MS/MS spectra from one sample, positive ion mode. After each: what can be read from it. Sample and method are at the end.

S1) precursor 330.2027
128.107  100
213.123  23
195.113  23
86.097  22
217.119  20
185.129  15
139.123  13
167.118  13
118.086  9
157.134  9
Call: Ion C15H28N3O5+, likely [M+H]+ of C15H27N3O5; structure open. tR 2.1 min.
Annotated peaks: 217.119: C9H17N2O4+; 213.123: C10H17N2O3+; 195.113: C10H15N2O2+; 185.129: C9H17N2O2+; 167.118: C9H15N2O+; 157.134: C8H17N2O+; 139.123: C8H15N2+; 128.107: C7H14NO+; 118.086: C5H12NO2+; 86.097: C5H12N+

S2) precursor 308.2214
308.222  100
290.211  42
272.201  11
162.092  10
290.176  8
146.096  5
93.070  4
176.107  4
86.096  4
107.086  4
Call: The ion is C18H30NO3+. tR 2.1 min.
Candidates for C18H29NO3 [M+H]+, with the chance of each: CC(=CCC(C)C=C1CN2CC=CC2C(C)(O)C1O)C(C)O (in silico), p=15%; something else, p=85%
Annotated peaks: 308.222: precursor; 290.211: C18H28NO2+ (H2O lost); 272.201: C18H26NO+ (2 H2O lost); 176.107: C11H14NO+; 162.092: C10H12NO+; 146.096: C10H12N+; 107.086: C8H11+; 93.070: C7H9+; 86.096: C5H12N+

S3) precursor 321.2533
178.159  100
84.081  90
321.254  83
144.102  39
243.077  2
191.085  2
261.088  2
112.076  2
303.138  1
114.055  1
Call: The ion is C19H33N2O2+. Likely class: Carboxylic acids and derivatives. tR 2.1 min.
Annotated peaks: 321.254: precursor; 178.159: C12H20N+; 144.102: C7H14NO2+; 84.081: C5H10N+

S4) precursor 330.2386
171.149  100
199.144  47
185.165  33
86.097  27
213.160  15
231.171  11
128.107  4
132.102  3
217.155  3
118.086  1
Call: Ion C16H32N3O4+, likely [M+H]+ of C16H31N3O4; structure open. tR 2.1 min.
Candidates for C16H31N3O4 [M+H]+, with the chance of each: Val-Val-Ile, CCC(C)C(NC(=O)C(NC(=O)C(N)C(C)C)C(C)C)C(=O)O, p=23%; Val-Val-Leu, CC(C)CC(NC(=O)C(NC(=O)C(N)C(C)C)C(C)C)C(=O)O, p=16%; something else, p=61%
Annotated peaks: 231.171: C11H23N2O3+ (C5H9NO lost); 213.160: C11H21N2O2+; 199.144: C10H19N2O2+; 185.165: C10H21N2O+; 171.149: C9H19N2O+; 128.107: C7H14NO+; 86.097: C5H12N+

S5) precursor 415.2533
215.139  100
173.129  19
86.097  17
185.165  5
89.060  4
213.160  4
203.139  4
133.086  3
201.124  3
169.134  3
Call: Ion C19H35N4O6+, likely [M+H]+ of C19H34N4O6; structure open. tR 2.2 min.
Annotated peaks: 215.139: C10H19N2O3+; 213.160: C11H21N2O2+; 185.165: C10H21N2O+; 173.129: C8H17N2O2+; 89.060: C4H9O2+; 86.097: C5H12N+

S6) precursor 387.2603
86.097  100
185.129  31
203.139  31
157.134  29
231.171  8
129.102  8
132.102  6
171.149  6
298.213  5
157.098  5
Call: Ion C18H35N4O5+, likely [M+H]+ of C18H34N4O5; structure open. Likely class: Polypeptides. tR 2.2 min.
Candidates for C18H34N4O5 [M+H]+, with the chance of each: CCC(C)C(N)C(=O)NC(C)C(=O)NC(C)C(=O)NC(C(=O)O)C(C)CC, p=5%; CC(C)CC(N)C(=O)NC(C)C(=O)NC(C)C(=O)NC(CC(C)C)C(=O)O (in silico), p=4%; CC(C)CC(NC(=O)C(C)NC(=O)C(CC(C)C)NC(=O)C(C)N)C(=O)O, p=4%; something else, p=87%
Annotated peaks: 298.213: C15H28N3O3+ (C3H7NO2 lost); 231.171: C11H23N2O3+; 203.139: C9H19N2O3+; 185.129: C9H17N2O2+; 171.149: C9H19N2O+; 157.134: C8H17N2O+; 157.098: C7H13N2O2+; 132.102: C6H14NO2+; 129.102: C6H13N2O+; 86.097: C5H12N+

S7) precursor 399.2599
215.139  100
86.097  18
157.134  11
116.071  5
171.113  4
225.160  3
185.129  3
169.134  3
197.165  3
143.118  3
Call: Ion C19H35N4O5+, likely [M+H]+ of C19H34N4O5; structure open. Likely class: Polypeptides. tR 2.2 min.
Candidates for C19H34N4O5 [M+H]+, with the chance of each: CCC(C)C(NC(=O)C(C)N)C(=O)N1CCCC1C(=O)NC(C(=O)O)C(C)C (in silico), p=7%; CC(C)CC(NC(=O)C(C)N)C(=O)N1CCCC1C(=O)NC(C(=O)O)C(C)C (in silico), p=4%; CC(C)CC(N)C(=O)NC(C)C(=O)N1CCCC1C(=O)NC(C(=O)O)C(C)C (in silico), p=4%; CCC(C)C(N)C(=O)NC(C)C(=O)N1CCCC1C(=O)NC(C(=O)O)C(C)C (in silico), p=3%; something else, p=82%
Annotated peaks: 215.139: C10H19N2O3+; 157.134: C8H17N2O+; 116.071: C5H10NO2+; 86.097: C5H12N+

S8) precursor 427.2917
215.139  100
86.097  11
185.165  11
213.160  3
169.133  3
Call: Ion C21H39N4O5+, likely [M+H]+ of C21H38N4O5; structure open. Likely class: Polypeptides. tR 2.2 min.
Candidates for C21H38N4O5 [M+H]+, with the chance of each: CC(C)CC(NC(=O)C(N)C(C)C)C(=O)N1CCCC1C(=O)NC(C(=O)O)C(C)C, p=30%; CCC(C)C(NC(=O)C(N)C(C)C)C(=O)N1CCCC1C(=O)NC(C(=O)O)C(C)C (in silico), p=6%; CC(C)CC(N)C(=O)NC(C(=O)N1CCCC1C(=O)NC(C(=O)O)C(C)C)C(C)C (in silico), p=3%; CCC(C)C(N)C(=O)NC(C(=O)N1CCCC1C(=O)NC(C(=O)O)C(C)C)C(C)C (in silico), p=3%; something else, p=58%
Annotated peaks: 215.139: C10H19N2O3+; 185.165: C10H21N2O+; 86.097: C5H12N+

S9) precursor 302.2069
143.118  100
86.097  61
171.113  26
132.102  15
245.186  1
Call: Ion C14H28N3O4+, likely [M+H]+ of C14H27N3O4; structure open. tR 2.3 min.
Candidates for C14H27N3O4 [M+H]+, with the chance of each: Gly-Ile-Ile, CCC(C)C(NC(=O)C(NC(=O)CN)C(C)CC)C(=O)O, p=17%; Gly-Leu-Ile, CCC(C)C(NC(=O)C(CC(C)C)NC(=O)CN)C(=O)O, p=5%; Gly-Ile-Leu, CCC(C)C(NC(=O)CN)C(=O)NC(CC(C)C)C(=O)O, p=4%; something else, p=74%
Annotated peaks: 171.113: C8H15N2O2+; 143.118: C7H15N2O+; 132.102: C6H14NO2+; 86.097: C5H12N+

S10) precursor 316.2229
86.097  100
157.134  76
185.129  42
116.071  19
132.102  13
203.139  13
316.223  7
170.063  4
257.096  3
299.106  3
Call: Ion C15H30N3O4+, likely [M+H]+ of C15H29N3O4; structure open. tR 2.4 min.
Candidates for C15H29N3O4 [M+H]+, with the chance of each: Ala-Ile-Ile, CCC(C)C(NC(=O)C(NC(=O)C(C)N)C(C)CC)C(=O)O, p=8%; Ala-Ile-Leu, CCC(C)C(NC(=O)C(C)N)C(=O)NC(CC(C)C)C(=O)O, p=6%; Ala-Leu-Ile, CCC(C)C(NC(=O)C(CC(C)C)NC(=O)C(C)N)C(=O)O, p=5%; Ala-Leu-Leu, CC(C)CC(NC(=O)C(CC(C)C)NC(=O)C(C)N)C(=O)O, p=3%; something else, p=78%
Annotated peaks: 316.223: precursor; 203.139: C9H19N2O3+; 185.129: C9H17N2O2+; 157.134: C8H17N2O+; 132.102: C6H14NO2+; 116.071: C5H10NO2+; 86.097: C5H12N+

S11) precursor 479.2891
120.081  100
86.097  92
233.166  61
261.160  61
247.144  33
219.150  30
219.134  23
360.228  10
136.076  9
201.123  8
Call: Ion C24H39N4O6+, likely [M+H]+ of C24H38N4O6; structure open. Likely class: Polypeptides. tR 2.4 min.
Annotated peaks: 360.228: C20H30N3O3+; 261.160: C15H21N2O2+; 247.144: C14H19N2O2+; 219.150: C13H19N2O+; 219.134: C9H19N2O4+; 201.123: C9H17N2O3+; 136.076: C8H10NO+; 120.081: C8H10N+; 86.097: C5H12N+

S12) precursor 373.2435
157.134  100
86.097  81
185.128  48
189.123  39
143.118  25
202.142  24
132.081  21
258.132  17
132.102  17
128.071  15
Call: Ion C17H33N4O5+, likely [M+H]+ of C17H32N4O5; structure open. Likely class: Polypeptides. tR 2.4 min.
Annotated peaks: 258.132: C10H18N4O4+•; 189.123: C8H17N2O3+; 185.128: C9H17N2O2+; 157.134: C8H17N2O+; 143.118: C7H15N2O+; 132.102: C6H14NO2+; 132.081: C9H10N+; 128.071: C6H10NO2+; 86.097: C5H12N+

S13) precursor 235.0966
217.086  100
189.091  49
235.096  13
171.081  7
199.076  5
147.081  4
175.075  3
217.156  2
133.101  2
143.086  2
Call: Ion C13H15O4+, likely [M+H]+ of C13H14O4; structure open. tR 2.4 min.
Annotated peaks: 235.096: precursor; 217.086: C13H13O3+ (H2O lost); 199.076: C13H11O2+ (2 H2O lost); 189.091: C12H13O2+ (CH2O2 lost); 171.081: C12H11O+ (CH2O2 + H2O lost)

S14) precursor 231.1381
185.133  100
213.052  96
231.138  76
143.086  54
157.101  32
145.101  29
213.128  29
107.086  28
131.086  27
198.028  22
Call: The ion is C15H19O2+. tR 2.5 min.
Candidates, with the chance of each: Dehydrocostus lactone, C=C1C(=O)OC2C1CCC(=C)C1CCC(=C)C12 as [M+H]+, p=29%; 2,3-dihydroaromaticin, C=C1C(=O)OC2CC(C)C3CCC(=O)C3(C)CC12 as [M+H-H2O]+, p=4%; something else, p=67%
Annotated peaks: 231.138: precursor; 213.128: C15H17O+ (H2O lost); 185.133: C14H17+ (CH2O2 lost); 157.101: C12H13+ (C3H6O2 lost); 145.101: C11H13+ (C4H6O2 lost); 143.086: C11H11+ (C4H8O2 lost); 131.086: C10H11+; 107.086: C8H11+

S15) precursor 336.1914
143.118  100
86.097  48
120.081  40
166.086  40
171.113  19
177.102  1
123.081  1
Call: Ion C17H26N3O4+, likely [M+H]+ of C17H25N3O4; structure open. tR 2.6 min.
Candidates for C17H25N3O4 [M+H]+, with the chance of each: Gly-Leu-Phe, CC(C)CC(NC(=O)CN)C(=O)NC(Cc1ccccc1)C(=O)O, p=20%; Leu-Gly-Phe, CC(C)CC(N)C(=O)NCC(=O)NC(Cc1ccccc1)C(=O)O, p=5%; Val-Ala-Phe, CC(NC(=O)C(N)C(C)C)C(=O)NC(Cc1ccccc1)C(=O)O, p=4%; something else, p=71%
Annotated peaks: 171.113: C8H15N2O2+; 166.086: C9H12NO2+; 143.118: C7H15N2O+; 120.081: C8H10N+; 86.097: C5H12N+

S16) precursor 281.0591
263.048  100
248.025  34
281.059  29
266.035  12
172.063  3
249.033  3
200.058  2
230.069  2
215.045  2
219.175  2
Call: Ion C12H13N2O4S+, likely [M+H]+ of C12H12N2O4S; structure open. tR 2.6 min.
Annotated peaks: 281.059: precursor; 266.035: C11H10N2O4S+•; 263.048: C12H11N2O3S+ (H2O lost); 248.025: C11H8N2O3S+•

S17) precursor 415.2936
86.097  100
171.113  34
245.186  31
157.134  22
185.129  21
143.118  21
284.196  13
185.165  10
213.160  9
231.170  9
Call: Ion C20H39N4O5+, likely [M+H]+ of C20H38N4O5; structure open. tR 2.6 min.
Annotated peaks: 284.196: C14H26N3O3+; 245.186: C12H25N2O3+; 231.170: C11H23N2O3+; 213.160: C11H21N2O2+; 185.165: C10H21N2O+; 185.129: C9H17N2O2+; 171.113: C8H15N2O2+; 157.134: C8H17N2O+; 143.118: C7H15N2O+; 86.097: C5H12N+

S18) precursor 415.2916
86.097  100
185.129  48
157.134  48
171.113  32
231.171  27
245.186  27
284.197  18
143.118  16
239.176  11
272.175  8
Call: Ion C20H39N4O5+, likely [M+H]+ of C20H38N4O5; structure open. tR 2.6 min.
Annotated peaks: 284.197: C14H26N3O3+; 245.186: C12H25N2O3+; 239.176: C13H23N2O2+; 231.171: C11H23N2O3+; 185.129: C9H17N2O2+; 171.113: C8H15N2O2+; 157.134: C8H17N2O+; 143.118: C7H15N2O+; 86.097: C5H12N+

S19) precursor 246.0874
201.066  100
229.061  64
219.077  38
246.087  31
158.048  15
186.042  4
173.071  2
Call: [M+H]+, C12H11N3O3, Oc1c(OC)cc(C(N)=O)nc1-c1ccccn1, Dipyrimicin B [level 2]. (Organoheterocyclic compounds / Pyridines and derivatives). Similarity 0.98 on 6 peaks. tR 2.7 min.
Annotated peaks: 246.087: precursor; 229.061: C12H9N2O3+ (NH3 lost); 219.077: C11H11N2O3+ (HCN lost); 201.066: C11H9N2O2+ (CH3NO lost); 173.071: C10H9N2O+ (C2H3NO2 lost); 158.048: C9H6N2O+•

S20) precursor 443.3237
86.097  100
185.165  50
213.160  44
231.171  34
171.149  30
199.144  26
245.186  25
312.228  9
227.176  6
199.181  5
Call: Ion C22H43N4O5+, likely [M+H]+ of C22H42N4O5; structure open. tR 2.7 min.
Annotated peaks: 312.228: C16H30N3O3+; 245.186: C12H25N2O3+; 231.171: C11H23N2O3+; 227.176: C12H23N2O2+; 213.160: C11H21N2O2+; 199.181: C11H23N2O+; 199.144: C10H19N2O2+; 185.165: C10H21N2O+; 171.149: C9H19N2O+; 86.097: C5H12N+

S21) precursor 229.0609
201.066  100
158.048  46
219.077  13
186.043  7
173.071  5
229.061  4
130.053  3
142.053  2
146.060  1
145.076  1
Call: Tentative composition C12H9N2O3+. tR 2.7 min.
Annotated peaks: 229.061: precursor; 201.066: C11H9N2O2+ (CO lost); 173.071: C10H9N2O+ (C2O2 lost); 158.048: C9H6N2O+•

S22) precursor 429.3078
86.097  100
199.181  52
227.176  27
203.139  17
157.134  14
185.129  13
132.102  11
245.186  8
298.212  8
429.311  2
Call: Ion C21H41N4O5+, likely [M+H]+ of C21H40N4O5; structure open. Likely class: Polypeptides. tR 2.7 min.
Annotated peaks: 429.311: precursor; 298.212: C15H28N3O3+; 245.186: C12H25N2O3+; 227.176: C12H23N2O2+; 203.139: C9H19N2O3+; 199.181: C11H23N2O+; 185.129: C9H17N2O2+; 157.134: C8H17N2O+; 132.102: C6H14NO2+; 86.097: C5H12N+

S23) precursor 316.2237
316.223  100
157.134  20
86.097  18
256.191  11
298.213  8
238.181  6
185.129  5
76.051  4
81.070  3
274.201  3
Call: Ion C15H30N3O4+, likely [M+H]+ of C15H29N3O4; structure open. tR 2.7 min.
Candidates for C15H29N3O4 [M+H]+, with the chance of each: Leu-Ala-Leu, CC(C)CC(N)C(=O)NC(C)C(=O)NC(CC(C)C)C(=O)O, p=14%; Ala-Ile-Ile, CCC(C)C(NC(=O)C(NC(=O)C(C)N)C(C)CC)C(=O)O, p=8%; Ile-Ala-Ile, CCC(C)C(N)C(=O)NC(C)C(=O)NC(C(=O)O)C(C)CC, p=7%; Ala-Leu-Leu, CC(C)CC(NC(=O)C(CC(C)C)NC(=O)C(C)N)C(=O)O, p=6%; Ile-Ala-Leu, CCC(C)C(N)C(=O)NC(C)C(=O)NC(CC(C)C)C(=O)O, p=4%; something else, p=61%
Annotated peaks: 316.223: precursor; 298.213: C15H28N3O3+ (H2O lost); 274.201: C14H28NO4+ (CH2N2 lost); 256.191: C14H26NO3+ (CH4N2O lost); 238.181: C14H24NO2+ (CH6N2O2 lost); 185.129: C9H17N2O2+; 157.134: C8H17N2O+; 86.097: C5H12N+; 81.070: C6H9+

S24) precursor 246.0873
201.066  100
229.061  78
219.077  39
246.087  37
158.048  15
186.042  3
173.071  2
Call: [M+H]+ of Dipyrimicin B (C12H11N3O3); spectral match. COc1cc(C(N)=O)nc(-c2ccccn2)c1O. (Pyridines and derivatives). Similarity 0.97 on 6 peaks. tR 2.8 min.
Annotated peaks: 246.087: precursor; 229.061: C12H9N2O3+ (NH3 lost); 219.077: C11H11N2O3+ (HCN lost); 201.066: C11H9N2O2+ (CH3NO lost); 173.071: C10H9N2O+ (C2H3NO2 lost); 158.048: C9H6N2O+•

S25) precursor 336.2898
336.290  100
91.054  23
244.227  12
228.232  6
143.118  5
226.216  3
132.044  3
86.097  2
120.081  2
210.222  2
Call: Ion C21H38NO2+, likely [M]+ of C21H38NO2; structure open. Likely class: Benzene and substituted derivatives. tR 2.8 min.
Candidates for C21H38NO2 [M]+, with the chance of each: C[N+](C)(CCCCCCCCCCC(O)CO)Cc1ccccc1 (in silico), p=18%; something else, p=82%
Annotated peaks: 336.290: precursor; 244.227: C14H30NO2+ (C7H8 lost); 228.232: C14H30NO+; 226.216: C14H28NO+; 210.222: C14H28N+; 120.081: C8H10N+; 91.054: C7H7+; 86.097: C5H12N+

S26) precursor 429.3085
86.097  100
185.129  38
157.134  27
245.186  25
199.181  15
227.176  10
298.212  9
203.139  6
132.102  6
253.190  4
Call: Ion C21H41N4O5+, likely [M+H]+ of C21H40N4O5; structure open. Likely class: Polypeptides. tR 2.8 min.
Annotated peaks: 298.212: C15H28N3O3+; 245.186: C12H25N2O3+; 227.176: C12H23N2O2+; 203.139: C9H19N2O3+; 199.181: C11H23N2O+; 185.129: C9H17N2O2+; 157.134: C8H17N2O+; 132.102: C6H14NO2+; 86.097: C5H12N+

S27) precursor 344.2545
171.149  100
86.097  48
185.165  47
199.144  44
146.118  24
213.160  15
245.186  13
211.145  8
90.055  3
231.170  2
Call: Ion C17H34N3O4+, likely [M+H]+ of C17H33N3O4; structure open. Likely class: Polypeptides. tR 2.9 min.
Annotated peaks: 245.186: C12H25N2O3+ (C5H9NO lost); 213.160: C11H21N2O2+; 211.145: C11H19N2O2+; 199.144: C10H19N2O2+; 185.165: C10H21N2O+; 171.149: C9H19N2O+; 146.118: C7H16NO2+; 86.097: C5H12N+

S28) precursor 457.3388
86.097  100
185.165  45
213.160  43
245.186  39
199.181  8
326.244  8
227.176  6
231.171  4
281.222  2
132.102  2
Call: Ion C23H45N4O5+, likely [M+H]+ of C23H44N4O5; structure open. tR 2.9 min.
Annotated peaks: 326.244: C17H32N3O3+; 245.186: C12H25N2O3+; 231.171: C11H23N2O3+; 227.176: C12H23N2O2+; 213.160: C11H21N2O2+; 199.181: C11H23N2O+; 185.165: C10H21N2O+; 86.097: C5H12N+

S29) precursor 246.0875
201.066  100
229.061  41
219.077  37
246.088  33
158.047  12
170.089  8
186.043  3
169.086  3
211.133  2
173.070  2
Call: C12H11N3O3, seen as [M+H]+. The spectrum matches Dipyrimicin B, n1ccccc1-c1nc(C(N)=O)cc(OC)c1O (MSI level 2). (Organoheterocyclic compounds / Pyridines and derivatives). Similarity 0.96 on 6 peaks. tR 3.0 min.
Annotated peaks: 246.088: precursor; 229.061: C12H9N2O3+ (NH3 lost); 219.077: C11H11N2O3+ (HCN lost); 201.066: C11H9N2O2+ (CH3NO lost); 173.070: C10H9N2O+ (C2H3NO2 lost); 158.047: C9H6N2O+•

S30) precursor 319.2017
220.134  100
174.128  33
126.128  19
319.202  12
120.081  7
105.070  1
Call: Tentative composition C18H27N2O3+. tR 3.0 min.
Annotated peaks: 319.202: precursor; 220.134: C13H18NO2+ (C5H9NO lost); 174.128: C12H16N+; 126.128: C8H16N+; 120.081: C8H10N+

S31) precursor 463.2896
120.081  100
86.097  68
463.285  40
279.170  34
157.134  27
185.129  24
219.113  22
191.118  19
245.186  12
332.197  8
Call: Ion C24H39N4O5+, likely [M+H]+ of C24H38N4O5; structure open. Likely class: Polypeptides. tR 3.1 min.
Annotated peaks: 332.197: C18H26N3O3+; 279.170: C15H23N2O3+; 245.186: C12H25N2O3+; 219.113: C12H15N2O2+; 191.118: C11H15N2O+; 185.129: C9H17N2O2+; 157.134: C8H17N2O+; 120.081: C8H10N+; 86.097: C5H12N+

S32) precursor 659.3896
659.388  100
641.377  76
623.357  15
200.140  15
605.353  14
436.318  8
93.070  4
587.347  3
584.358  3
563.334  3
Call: Unassigned. tR 3.1 min.

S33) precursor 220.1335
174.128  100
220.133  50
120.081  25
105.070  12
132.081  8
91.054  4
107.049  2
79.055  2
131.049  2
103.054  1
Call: The ion is C13H18NO2+. Likely class: Carboxylic acids and derivatives. tR 3.1 min.
Annotated peaks: 220.133: precursor; 174.128: C12H16N+ (CH2O2 lost); 132.081: C9H10N+ (C4H8O2 lost); 120.081: C8H10N+; 105.070: C8H9+; 91.054: C7H7+

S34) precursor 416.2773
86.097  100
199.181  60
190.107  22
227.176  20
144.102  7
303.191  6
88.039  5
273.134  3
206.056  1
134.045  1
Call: Ion C20H38N3O6+, likely [M+H]+ of C20H37N3O6; structure open. Likely class: Polypeptides. tR 3.2 min.
Annotated peaks: 303.191: C14H27N2O5+; 227.176: C12H23N2O2+; 199.181: C11H23N2O+; 190.107: C8H16NO4+; 144.102: C7H14NO2+; 88.039: C3H6NO2+; 86.097: C5H12N+

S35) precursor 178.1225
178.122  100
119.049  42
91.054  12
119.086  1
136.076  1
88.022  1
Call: The ion is C11H16NO+. tR 3.2 min.
Candidates for C11H16NO [M]+, with the chance of each: trimethyl(phenacyl)azanium, C[N+](C)(C)CC(=O)c1ccccc1, p=15%; (2-formylphenyl)methyl-trimethylazanium, C[N+](C)(C)Cc1ccccc1C=O, p=5%; something else, p=80%
Annotated peaks: 178.122: precursor; 119.049: C8H7O+ (C3H9N lost); 91.054: C7H7+ (C4H9NO lost)

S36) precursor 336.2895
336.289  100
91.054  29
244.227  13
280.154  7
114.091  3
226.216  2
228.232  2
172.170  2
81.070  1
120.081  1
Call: Ion C21H38NO2+, likely [M]+ of C21H38NO2; structure open. Likely class: Benzene and substituted derivatives. tR 3.2 min.
Candidates for C21H38NO2 [M]+, with the chance of each: C[N+](C)(CCCCCCCCCCC(O)CO)Cc1ccccc1 (in silico), p=18%; something else, p=82%
Annotated peaks: 336.289: precursor; 244.227: C14H30NO2+ (C7H8 lost); 228.232: C14H30NO+; 226.216: C14H28NO+; 172.170: C10H22NO+; 120.081: C8H10N+; 114.091: C6H12NO+; 91.054: C7H7+; 81.070: C6H9+

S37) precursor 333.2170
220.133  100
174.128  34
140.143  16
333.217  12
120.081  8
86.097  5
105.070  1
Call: Formula only (level 4): C19H28N2O3, [M+H]+. tR 3.3 min.
Annotated peaks: 333.217: precursor; 220.133: C13H18NO2+; 174.128: C12H16N+; 140.143: C9H18N+; 120.081: C8H10N+; 86.097: C5H12N+

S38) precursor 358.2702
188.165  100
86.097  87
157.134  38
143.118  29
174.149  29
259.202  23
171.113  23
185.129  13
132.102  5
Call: Ion C18H36N3O4+, likely [M+H]+ of C18H35N3O4; structure open. Likely class: Polypeptides. tR 3.5 min.
Annotated peaks: 259.202: C13H27N2O3+ (C5H9NO lost); 188.165: C10H22NO2+; 185.129: C9H17N2O2+; 174.149: C9H20NO2+; 171.113: C8H15N2O2+; 157.134: C8H17N2O+; 143.118: C7H15N2O+; 132.102: C6H14NO2+; 86.097: C5H12N+

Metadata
Sample origin: Amycolatopsis
Acquired on: Q-Exactive
Preparation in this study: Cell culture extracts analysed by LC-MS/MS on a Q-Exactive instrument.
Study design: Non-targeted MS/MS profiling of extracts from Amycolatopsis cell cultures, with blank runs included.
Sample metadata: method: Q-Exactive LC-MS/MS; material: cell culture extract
Project: Amycolatopsis Extracts
